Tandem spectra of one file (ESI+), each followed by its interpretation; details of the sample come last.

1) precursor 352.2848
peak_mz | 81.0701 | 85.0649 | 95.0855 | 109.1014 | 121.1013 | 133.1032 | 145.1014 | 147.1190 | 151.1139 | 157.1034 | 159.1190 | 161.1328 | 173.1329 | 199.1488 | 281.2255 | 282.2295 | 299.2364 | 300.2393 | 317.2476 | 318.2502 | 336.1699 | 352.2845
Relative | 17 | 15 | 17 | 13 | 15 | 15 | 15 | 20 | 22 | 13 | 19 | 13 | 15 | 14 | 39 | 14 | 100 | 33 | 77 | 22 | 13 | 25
ion | C6H9+ | C5H9O+ | C7H11+ | C8H13+ | C9H13+ | - | C11H13+ | - | - | - | - | C12H17+ | C13H17+ | - | C21H29+ | - | C21H31O+ | - | C21H33O2+ | - | - | C21H38NO3+ (precursor)
Interpretation: C21H38NO3+; most likely C21H34O3 as [M+NH4]+. No structure assigned. Likely class: Steroids and steroid derivatives. Retention time: 284 s.
Possible structures for C21H34O3 [M+NH4]+ (probability): 5alpha-pregnan-3alpha,11beta-diol-20-one, CC(=O)C1CCC2C3CCC4CC(O)CCC4(C)C3C(O)CC12C (0.14); CC(=O)C1CCC2C3CC(O)C4CC(O)CCC4(C)C3CCC12C (0.10); 3alpha,12alpha-Dihydroxy-5beta-pregnan-20-one, CC(=O)C1CCC2C3CCC4CC(O)CCC4(C)C3CC(O)C12C (0.04); CC(=O)C1(O)CCC2C3CCC4CC(O)CCC4(C)C3CCC21C (0.04); none of these (0.68)

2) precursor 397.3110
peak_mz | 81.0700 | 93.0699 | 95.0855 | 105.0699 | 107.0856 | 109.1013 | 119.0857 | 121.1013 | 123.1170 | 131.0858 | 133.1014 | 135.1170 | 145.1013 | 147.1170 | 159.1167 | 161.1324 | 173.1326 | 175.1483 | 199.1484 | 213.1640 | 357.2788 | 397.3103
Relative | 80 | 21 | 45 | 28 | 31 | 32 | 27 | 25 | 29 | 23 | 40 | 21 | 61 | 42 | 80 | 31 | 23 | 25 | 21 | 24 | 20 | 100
ion | C6H9+ | C7H9+ | C7H11+ | C8H9+ | C8H11+ | C8H13+ | C9H11+ | C9H13+ | C9H15+ | C10H11+ | C10H13+ | C10H15+ | C11H13+ | C11H15+ | C12H15+ | C12H17+ | C13H17+ | C13H19+ | C15H19+ | C16H21+ | C24H37O2+ | C27H41O2+ (precursor)
Interpretation: Ion formula C27H41O2+; adduct and structure open. Likely class: Steroids and steroid derivatives. Retention time: 281 s.

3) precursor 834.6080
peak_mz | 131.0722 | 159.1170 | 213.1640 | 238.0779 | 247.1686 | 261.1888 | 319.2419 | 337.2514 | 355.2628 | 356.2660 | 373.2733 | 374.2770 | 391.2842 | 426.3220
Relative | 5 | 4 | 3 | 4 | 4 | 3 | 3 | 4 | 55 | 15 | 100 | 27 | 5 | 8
ion | - | - | - | - | C16H23O2+ | - | - | C24H33O+ | C24H35O2+ | - | C24H37O3+ | - | C24H39O4+ | C24H44NO5+
Interpretation: Ion formula C48H84NO10+; adduct and structure open. Retention time: 270 s.

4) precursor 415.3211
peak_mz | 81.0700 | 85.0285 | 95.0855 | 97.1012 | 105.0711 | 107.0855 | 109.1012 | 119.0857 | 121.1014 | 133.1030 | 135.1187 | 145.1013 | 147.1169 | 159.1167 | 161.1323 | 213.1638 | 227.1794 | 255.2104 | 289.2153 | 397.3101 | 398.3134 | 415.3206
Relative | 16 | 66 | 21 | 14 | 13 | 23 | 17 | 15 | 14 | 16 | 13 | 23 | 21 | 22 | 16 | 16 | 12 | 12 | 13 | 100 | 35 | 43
ion | C6H9+ | C4H5O2+ | C7H11+ | C7H13+ | - | C8H11+ | C8H13+ | C9H11+ | C9H13+ | - | - | C11H13+ | C11H15+ | C12H15+ | C12H17+ | C16H21+ | C17H23+ | C19H27+ | C19H29O2+ | C27H41O2+ | - | C27H43O3+ (precursor)
Interpretation: Ion formula C27H43O3+; adduct and structure open. Likely class: Steroids and steroid derivatives. Retention time: 275 s.

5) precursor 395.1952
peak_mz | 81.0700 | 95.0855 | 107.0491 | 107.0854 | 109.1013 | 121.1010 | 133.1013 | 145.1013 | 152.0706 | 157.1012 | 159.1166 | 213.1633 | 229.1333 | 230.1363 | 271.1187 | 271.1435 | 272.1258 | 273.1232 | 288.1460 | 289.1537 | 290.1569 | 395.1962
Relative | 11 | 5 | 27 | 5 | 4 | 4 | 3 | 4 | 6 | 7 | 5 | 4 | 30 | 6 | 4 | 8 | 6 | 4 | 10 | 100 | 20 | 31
ion | C6H9+ | C7H11+ | C7H7O+ | C8H11+ | - | - | - | C11H13+ | C8H10NO2+ | C12H13+ | C12H15+ | - | C14H17N2O+ | - | - | C16H19N2O2+ | - | - | - | C16H21N2O3+ | - | C23H27N2O4+ (precursor)
Interpretation: C23H27N2O4+; most likely C23H26N2O4 as [M+H]+. No structure assigned. Retention time: 271 s.

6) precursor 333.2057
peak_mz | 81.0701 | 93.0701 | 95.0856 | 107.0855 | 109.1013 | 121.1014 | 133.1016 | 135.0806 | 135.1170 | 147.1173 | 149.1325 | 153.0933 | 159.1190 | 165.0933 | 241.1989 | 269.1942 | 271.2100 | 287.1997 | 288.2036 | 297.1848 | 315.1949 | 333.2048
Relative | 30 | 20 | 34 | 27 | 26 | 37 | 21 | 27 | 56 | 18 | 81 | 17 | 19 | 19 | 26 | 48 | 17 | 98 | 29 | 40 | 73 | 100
ion | C6H9+ | C7H9+ | C7H11+ | C8H11+ | C8H13+ | C9H13+ | C10H13+ | C9H11O+ | C10H15+ | C11H15+ | C11H17+ | - | - | - | - | - | - | C19H27O2+ | - | C20H25O2+ | C20H27O3+ | C20H29O4+ (precursor)
Interpretation: C20H29O4+; most likely C20H28O4 as [M+H]+. No structure assigned. Retention time: 278 s.
Possible structures for C20H28O4 [M+H]+ (probability): pinusolidic acid, C=C1CCC2C(C)(C(=O)O)CCCC2(C)C1CCC1=CCOC1=O (0.26); CC1CCC2C3(C)CCCC2(OC3=O)C1(C)CCC1=CC(=O)OC1 (0.07); none of these (0.67)

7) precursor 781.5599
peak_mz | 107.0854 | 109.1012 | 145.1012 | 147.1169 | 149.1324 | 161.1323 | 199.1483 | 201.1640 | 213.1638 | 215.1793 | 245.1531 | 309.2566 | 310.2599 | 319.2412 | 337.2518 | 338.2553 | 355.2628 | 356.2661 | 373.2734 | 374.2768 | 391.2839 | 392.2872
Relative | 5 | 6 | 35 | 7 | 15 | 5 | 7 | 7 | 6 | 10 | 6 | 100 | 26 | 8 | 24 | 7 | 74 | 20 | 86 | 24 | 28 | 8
ion | C8H11+ | C8H13+ | C11H13+ | C11H15+ | C11H17+ | C12H17+ | C15H19+ | C15H21+ | C16H21+ | C16H23+ | C16H21O2+ | C23H33+ | - | C24H31+ | C24H33O+ | - | C24H35O2+ | - | C24H37O3+ | - | C24H39O4+ | -
Interpretation: Ion formula C48H77O8+; adduct and structure open. Likely class: Steroids and steroid derivatives. Retention time: 288 s.

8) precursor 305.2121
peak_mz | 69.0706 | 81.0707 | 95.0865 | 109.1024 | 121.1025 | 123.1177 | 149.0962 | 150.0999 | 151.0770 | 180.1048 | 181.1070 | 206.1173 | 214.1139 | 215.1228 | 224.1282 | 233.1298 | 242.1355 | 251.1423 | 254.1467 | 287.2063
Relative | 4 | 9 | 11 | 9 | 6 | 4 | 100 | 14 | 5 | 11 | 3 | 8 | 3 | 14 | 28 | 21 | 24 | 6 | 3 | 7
ion | - | C6H9+ | C7H11+ | - | - | C9H15+ | C10H13O+ | - | - | - | - | - | - | - | - | - | - | - | - | -
Interpretation: Ion formula C19H29O3+; adduct and structure open. Retention time: 282 s.

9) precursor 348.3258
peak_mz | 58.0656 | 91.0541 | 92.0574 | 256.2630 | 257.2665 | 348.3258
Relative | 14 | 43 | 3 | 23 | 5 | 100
ion | C3H8N+ | C7H7+ | - | C16H34NO+ | - | C23H42NO+ (precursor)
Interpretation: Ion formula C23H42NO+; adduct and structure open. Likely class: Benzene and substituted derivatives. Retention time: 264 s.

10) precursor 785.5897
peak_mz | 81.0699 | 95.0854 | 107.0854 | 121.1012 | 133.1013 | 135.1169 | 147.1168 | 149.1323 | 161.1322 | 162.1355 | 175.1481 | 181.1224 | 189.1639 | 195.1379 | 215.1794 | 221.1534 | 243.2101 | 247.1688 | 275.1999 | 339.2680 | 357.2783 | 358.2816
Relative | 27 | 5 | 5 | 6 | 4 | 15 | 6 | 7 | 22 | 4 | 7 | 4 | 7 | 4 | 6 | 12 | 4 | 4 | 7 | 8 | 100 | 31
ion | C6H9+ | C7H11+ | C8H11+ | C9H13+ | C10H13+ | C10H15+ | C11H15+ | C11H17+ | C12H17+ | - | C13H19+ | - | C14H21+ | C12H19O2+ | C16H23+ | C14H21O2+ | C18H27+ | C16H23O2+ | C18H27O2+ | C24H35O+ | C24H37O2+ | -
Interpretation: Ion formula C48H81O8+; adduct and structure open. Likely class: Steroids and steroid derivatives. Retention time: 272 s.
Possible structures for C24H40O4 [2M+H]+ (probability): Deoxycholic acid, CC(CCC(=O)O)C1CCC2C3CCC4CC(O)CCC4(C)C3CC(O)C12C (0.30); ChenoDeoxyCholic acid, CC(CCC(=O)O)C1CCC2C3C(O)CC4CC(O)CCC4(C)C3CCC12C (0.14); Hyodeoxycholic acid, CC(CCC(=O)O)C1CCC2C3CC(O)C4CC(O)CCC4(C)C3CCC12C (0.07); 1beta,3alpha-Dihydroxy-5beta-cholan-24-oic Acid, CC(CCC(=O)O)C1CCC2C3CCC4CC(O)CC(O)C4(C)C3CCC12C (0.04); CC(CCC(=O)O)C1CCC2C3CCC4CC(O)CCC4(C)C3C(O)CC12C (0.04); none of these (0.41)

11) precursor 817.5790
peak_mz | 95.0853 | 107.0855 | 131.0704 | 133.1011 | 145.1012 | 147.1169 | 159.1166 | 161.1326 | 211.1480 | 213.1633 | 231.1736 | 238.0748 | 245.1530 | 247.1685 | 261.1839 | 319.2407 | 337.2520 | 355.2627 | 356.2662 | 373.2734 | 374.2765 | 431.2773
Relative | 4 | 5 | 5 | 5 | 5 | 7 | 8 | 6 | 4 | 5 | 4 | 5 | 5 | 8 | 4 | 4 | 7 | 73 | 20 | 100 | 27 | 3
ion | - | C8H11+ | C6H11O3+ | C10H13+ | C11H13+ | C11H15+ | C12H15+ | C12H17+ | - | C16H21+ | - | - | C16H21O2+ | C16H23O2+ | - | C24H31+ | C24H33O+ | C24H35O2+ | - | C24H37O3+ | - | -
Interpretation: Tentative composition C48H81O10+. Retention time: 272 s.
Possible structures for C24H40O5 [2M+H]+ (probability): cholic acid, CC(CCC(=O)O)C1CCC2C3C(O)CC4CC(O)CCC4(C)C3CC(O)C12C (0.30); none of these (0.70)

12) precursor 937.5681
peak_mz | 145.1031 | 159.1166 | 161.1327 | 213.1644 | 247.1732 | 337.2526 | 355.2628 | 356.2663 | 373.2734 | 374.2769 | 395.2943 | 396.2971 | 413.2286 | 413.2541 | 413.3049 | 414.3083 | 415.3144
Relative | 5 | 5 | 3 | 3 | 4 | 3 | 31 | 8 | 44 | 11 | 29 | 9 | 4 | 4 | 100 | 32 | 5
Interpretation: Unknown. Retention time: 265 s.

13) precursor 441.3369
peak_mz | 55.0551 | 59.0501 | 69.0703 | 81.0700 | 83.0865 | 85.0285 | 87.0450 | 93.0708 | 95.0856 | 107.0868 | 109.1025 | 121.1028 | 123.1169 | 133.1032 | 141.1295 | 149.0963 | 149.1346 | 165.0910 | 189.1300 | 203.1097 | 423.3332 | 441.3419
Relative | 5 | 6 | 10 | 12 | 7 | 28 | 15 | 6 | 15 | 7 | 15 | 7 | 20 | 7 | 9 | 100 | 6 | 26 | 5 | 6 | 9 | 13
ion | C4H7+ | C3H7O+ | C5H9+ | C6H9+ | C6H11+ | C4H5O2+ | C4H7O2+ | C7H9+ | C7H11+ | - | - | - | C9H15+ | - | - | C10H13O+ | - | C10H13O2+ | - | - | - | -
Interpretation: Ion formula C29H45O3+; adduct and structure open. Retention time: 285 s.
Possible structures (probability): 13'-hydroxy-alpha-tocotrienol, CC(=CCCC(C)=CCCC(C)=CCCC1(C)CCc2c(C)c(O)c(C)c(C)c2O1)CO as [M+H]+ (0.10); CC(C)C1=C2C3CCC4C(C)(CCC5C(C)(C)C(O)CCC54C)C3CCC2(C=O)CC1=O as [M+H]+ (0.06); CC(=CCCC(C)=CCCC(C)=CCCC(C)(O)CCc1c(C)c(O)c(C)c(C)c1O)CO as [M+H-H2O]+ (0.04); CC1C(=O)CCC2C3(C)CCC4CC5CC(C)(C)CCC5(C)CC4(C)C3C(=O)CC12C=O as [M+H]+ (0.03); none of these (0.77)

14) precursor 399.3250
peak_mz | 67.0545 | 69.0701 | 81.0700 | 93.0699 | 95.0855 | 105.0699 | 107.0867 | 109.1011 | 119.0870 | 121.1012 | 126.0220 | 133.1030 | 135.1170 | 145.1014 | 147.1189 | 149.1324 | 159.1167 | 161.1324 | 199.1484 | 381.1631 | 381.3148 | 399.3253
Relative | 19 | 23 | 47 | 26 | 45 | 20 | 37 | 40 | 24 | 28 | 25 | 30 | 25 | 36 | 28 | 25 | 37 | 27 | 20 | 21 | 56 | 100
ion | C5H7+ | C5H9+ | C6H9+ | C7H9+ | C7H11+ | C8H9+ | - | C8H13+ | - | C9H13+ | - | - | C10H15+ | C11H13+ | - | C11H17+ | C12H15+ | C12H17+ | C15H19+ | - | C27H41O+ | C27H43O2+ (precursor)
Interpretation: Ion formula C27H43O2+; adduct and structure open. Likely class: Steroids and steroid derivatives. Retention time: 268 s.

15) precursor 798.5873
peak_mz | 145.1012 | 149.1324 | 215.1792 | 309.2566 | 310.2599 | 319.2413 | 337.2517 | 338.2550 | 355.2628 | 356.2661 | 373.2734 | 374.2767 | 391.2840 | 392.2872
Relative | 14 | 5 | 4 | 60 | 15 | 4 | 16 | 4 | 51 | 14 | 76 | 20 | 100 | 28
ion | C11H13+ | C11H17+ | C16H23+ | C23H33+ | - | C24H31+ | C24H33O+ | - | C24H35O2+ | - | C24H37O3+ | - | C24H39O4+ | -
Interpretation: Ion formula C48H80NO8+; adduct and structure open. This ion alone may not settle the call. Retention time: 287 s.

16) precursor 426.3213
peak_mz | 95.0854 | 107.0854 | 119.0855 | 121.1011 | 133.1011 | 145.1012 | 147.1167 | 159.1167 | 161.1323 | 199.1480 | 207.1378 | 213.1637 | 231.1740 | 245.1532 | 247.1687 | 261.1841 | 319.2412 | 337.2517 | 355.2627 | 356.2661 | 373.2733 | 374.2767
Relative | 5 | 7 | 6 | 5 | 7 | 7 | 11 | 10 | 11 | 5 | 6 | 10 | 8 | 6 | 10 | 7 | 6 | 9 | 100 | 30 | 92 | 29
ion | C7H11+ | C8H11+ | C9H11+ | C9H13+ | C10H13+ | C11H13+ | C11H15+ | C12H15+ | C12H17+ | C15H19+ | - | C16H21+ | - | - | - | - | - | C24H33O+ | C24H35O2+ | - | C24H37O3+ | -
Interpretation: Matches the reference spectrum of cholic acid. Formula C24H40O5, ion [M+NH4]+, structure CC(CCC(=O)O)C1CCC2C3C(O)CC4CC(O)CCC4(C)C3CC(O)C12C. (Lipids and lipid-like molecules > Steroids and steroid derivatives). Retention time: 264 s.

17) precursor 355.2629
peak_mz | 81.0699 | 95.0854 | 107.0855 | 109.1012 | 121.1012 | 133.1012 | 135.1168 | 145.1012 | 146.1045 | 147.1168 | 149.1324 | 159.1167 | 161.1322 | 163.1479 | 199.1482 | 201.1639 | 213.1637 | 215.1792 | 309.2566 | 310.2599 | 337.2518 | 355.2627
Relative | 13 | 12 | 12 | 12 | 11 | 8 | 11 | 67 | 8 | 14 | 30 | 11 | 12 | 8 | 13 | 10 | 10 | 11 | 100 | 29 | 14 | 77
ion | C6H9+ | C7H11+ | C8H11+ | C8H13+ | C9H13+ | C10H13+ | C10H15+ | C11H13+ | - | C11H15+ | C11H17+ | C12H15+ | C12H17+ | C12H19+ | C15H19+ | C15H21+ | C16H21+ | C16H23+ | C23H33+ | - | C24H33O+ | C24H35O2+ (precursor)
Interpretation: Ion formula C24H35O2+; adduct and structure open. Likely class: Steroids and steroid derivatives. Possibly formed in the source. Retention time: 288 s.

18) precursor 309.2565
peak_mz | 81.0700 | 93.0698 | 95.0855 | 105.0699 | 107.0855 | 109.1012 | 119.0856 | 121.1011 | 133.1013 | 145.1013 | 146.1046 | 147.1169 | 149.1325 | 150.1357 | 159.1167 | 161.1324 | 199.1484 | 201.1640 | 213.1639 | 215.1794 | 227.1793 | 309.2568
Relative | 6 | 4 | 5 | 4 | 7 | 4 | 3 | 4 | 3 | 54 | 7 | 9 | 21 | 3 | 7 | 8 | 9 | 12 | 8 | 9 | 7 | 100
ion | C6H9+ | C7H9+ | C7H11+ | C8H9+ | C8H11+ | C8H13+ | C9H11+ | C9H13+ | C10H13+ | C11H13+ | - | C11H15+ | C11H17+ | - | C12H15+ | C12H17+ | C15H19+ | C15H21+ | C16H21+ | C16H23+ | C17H23+ | C23H33+ (precursor)
Interpretation: Ion formula C23H33+; adduct and structure open. Possibly formed in the source. Retention time: 289 s.

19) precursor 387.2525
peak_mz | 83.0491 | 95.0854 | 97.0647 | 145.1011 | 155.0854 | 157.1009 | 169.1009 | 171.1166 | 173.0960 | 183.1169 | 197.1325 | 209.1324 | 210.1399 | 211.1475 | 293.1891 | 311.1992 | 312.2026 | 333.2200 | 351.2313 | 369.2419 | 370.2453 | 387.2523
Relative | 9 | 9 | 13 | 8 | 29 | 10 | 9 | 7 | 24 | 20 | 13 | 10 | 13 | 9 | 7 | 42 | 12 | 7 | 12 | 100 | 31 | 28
ion | C5H7O+ | C7H11+ | C6H9O+ | C11H13+ | C12H11+ | C12H13+ | C13H13+ | C13H15+ | C12H13O+ | C14H15+ | C15H17+ | C16H17+ | C16H18+• | C16H19+ | C21H25O+ | C21H27O2+ | - | C24H29O+ | C24H31O2+ | C24H33O3+ | - | C24H35O4+ (precursor)
Interpretation: Ion formula C24H35O4+; adduct and structure open. Likely class: Steroids and steroid derivatives. Retention time: 271 s.
Possible structures (probability): 12alpha-hydroxy-3-oxochola-4,6-dien-24-oate, CC(CCC(=O)O)C1CCC2C3C=CC4=CC(=O)CCC4(C)C3CC(O)C12C as [M+H]+ (0.30); 7alpha,12alpha-dihydroxy-3-oxochol-4-en-24-oate, CC(CCC(=O)O)C1CCC2C3C(O)CC4=CC(=O)CCC4(C)C3CC(O)C12C as [M+H-H2O]+ (0.05); none of these (0.65)

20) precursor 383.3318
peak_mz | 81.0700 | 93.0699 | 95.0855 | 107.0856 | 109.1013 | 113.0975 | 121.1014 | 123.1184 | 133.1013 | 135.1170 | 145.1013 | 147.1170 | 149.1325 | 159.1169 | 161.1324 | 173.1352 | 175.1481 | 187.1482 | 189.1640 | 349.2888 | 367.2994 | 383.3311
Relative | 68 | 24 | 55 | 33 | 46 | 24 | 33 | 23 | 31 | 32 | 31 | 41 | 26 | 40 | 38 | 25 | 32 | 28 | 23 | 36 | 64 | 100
ion | C6H9+ | C7H9+ | C7H11+ | C8H11+ | C8H13+ | - | C9H13+ | - | C10H13+ | C10H15+ | C11H13+ | C11H15+ | C11H17+ | C12H15+ | C12H17+ | - | C13H19+ | C14H19+ | C14H21+ | C26H37+ | C26H39O+ | C27H43O+ (precursor)
Interpretation: Tentative composition C27H43O+. Likely class: Steroids and steroid derivatives. Retention time: 291 s.

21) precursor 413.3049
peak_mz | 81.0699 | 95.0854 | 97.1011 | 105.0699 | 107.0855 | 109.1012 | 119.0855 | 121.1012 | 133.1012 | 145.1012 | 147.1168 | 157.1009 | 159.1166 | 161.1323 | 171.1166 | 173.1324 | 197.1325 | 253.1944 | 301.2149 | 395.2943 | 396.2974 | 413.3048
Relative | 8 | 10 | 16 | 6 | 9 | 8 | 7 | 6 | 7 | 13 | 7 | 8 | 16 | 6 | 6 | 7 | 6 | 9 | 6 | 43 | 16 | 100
ion | - | C7H11+ | - | C8H9+ | C8H11+ | C8H13+ | C9H11+ | C9H13+ | C10H13+ | C11H13+ | C11H15+ | C12H13+ | C12H15+ | C12H17+ | C13H15+ | C13H17+ | C15H17+ | C19H25+ | C20H29O2+ | C27H39O2+ | - | C27H41O3+ (precursor)
Interpretation: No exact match. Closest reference: trihydroxycholestanoic acid, CC(CCCC(C)C1CCC2C3C(O)CC4CC(O)CCC4(C)C3CC(O)C12C)C(=O)O ([M+H-2H2O]+ 415.3207), shifted by -2.0157 (-H2). Ion formula C27H41O3+. The link is tentative. Retention time: 264 s.

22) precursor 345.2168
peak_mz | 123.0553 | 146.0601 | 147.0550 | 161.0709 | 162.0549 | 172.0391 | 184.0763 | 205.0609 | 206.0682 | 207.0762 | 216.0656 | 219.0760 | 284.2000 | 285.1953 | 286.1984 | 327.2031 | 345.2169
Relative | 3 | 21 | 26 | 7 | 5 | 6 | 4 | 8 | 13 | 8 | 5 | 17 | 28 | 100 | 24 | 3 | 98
ion | - | C9H8NO+ | C8H7N2O+ | C9H9N2O+ | C9H8NO2+ | C10H6NO2+ | - | C10H9N2O3+ | C10H10N2O3+• | C10H11N2O3+ | C12H10NO3+ | C11H11N2O3+ | C19H26NO+ | C18H25N2O+ | - | - | C20H29N2O3+ (precursor)
Interpretation: C20H29N2O3+; most likely C20H28N2O3 as [M+H]+. No structure assigned. Retention time: 268 s.

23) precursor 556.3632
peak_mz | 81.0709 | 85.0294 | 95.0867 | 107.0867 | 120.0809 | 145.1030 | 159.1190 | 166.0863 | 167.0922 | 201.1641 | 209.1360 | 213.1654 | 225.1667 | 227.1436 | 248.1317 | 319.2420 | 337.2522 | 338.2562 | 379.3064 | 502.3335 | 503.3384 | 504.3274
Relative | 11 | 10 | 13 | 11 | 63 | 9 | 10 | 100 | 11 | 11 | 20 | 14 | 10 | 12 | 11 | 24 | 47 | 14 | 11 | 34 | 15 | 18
ion | - | - | - | - | C8H10N+ | - | - | C9H12NO2+ | - | C15H21+ | - | - | - | C16H19O+ | - | C24H31+ | C24H33O+ | - | - | C33H44NO3+ | - | -
Interpretation: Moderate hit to Phe-CA, CC(CCC(=O)NC(Cc1ccccc1)C(=O)O)C1CCC2C3C(O)CC4CC(O)CCC4(C)C3CC(O)C12C; C33H49NO6 as [M+H]+. The formula is firmer than the structure. Alternative with the same formula: Phe-gMCA (CC(CCC(=O)NC(Cc1ccccc1)C(=O)O)C1CCC2C3C(O)C(O)C4CC(O)CCC4(C)C3CCC12C). Retention time: 281 s.

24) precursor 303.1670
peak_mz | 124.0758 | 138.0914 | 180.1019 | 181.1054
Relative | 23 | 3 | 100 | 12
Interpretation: Unassigned. Retention time: 274 s.

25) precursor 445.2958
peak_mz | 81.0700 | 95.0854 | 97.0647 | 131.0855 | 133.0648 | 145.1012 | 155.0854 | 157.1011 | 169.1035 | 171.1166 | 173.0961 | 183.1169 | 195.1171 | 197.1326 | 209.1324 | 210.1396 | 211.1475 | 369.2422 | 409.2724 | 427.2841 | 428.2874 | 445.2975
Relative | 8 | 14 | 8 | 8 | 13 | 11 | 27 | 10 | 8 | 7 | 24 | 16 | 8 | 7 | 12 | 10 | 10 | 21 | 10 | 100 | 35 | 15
ion | C6H9+ | C7H11+ | C6H9O+ | C10H11+ | C9H9O+ | C11H13+ | C12H11+ | C12H13+ | - | C13H15+ | C12H13O+ | C14H15+ | C15H15+ | C15H17+ | C16H17+ | - | C16H19+ | C24H33O3+ | C27H37O3+ | C27H39O4+ | - | C27H41O5+ (precursor)
Interpretation: Ion formula C27H41O5+; adduct and structure open. Likely class: Steroids and steroid derivatives. Retention time: 273 s.

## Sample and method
Source: Mus musculus
Acquired on: Q-Exactive
Preparation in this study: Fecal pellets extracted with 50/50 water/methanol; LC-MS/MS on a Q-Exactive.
This injection: dose: 6 weeks; extract: 50/50 water/methanol; medium: high-fat diet; setting: On counter; genotype: LDLR knockout; latitude and longitude as deposited: 32.84 N, 117.26 W; material: feces; cage: 8; time: collection 6; treatment: room air control
Dataset: Mouse Fecal Metabolites
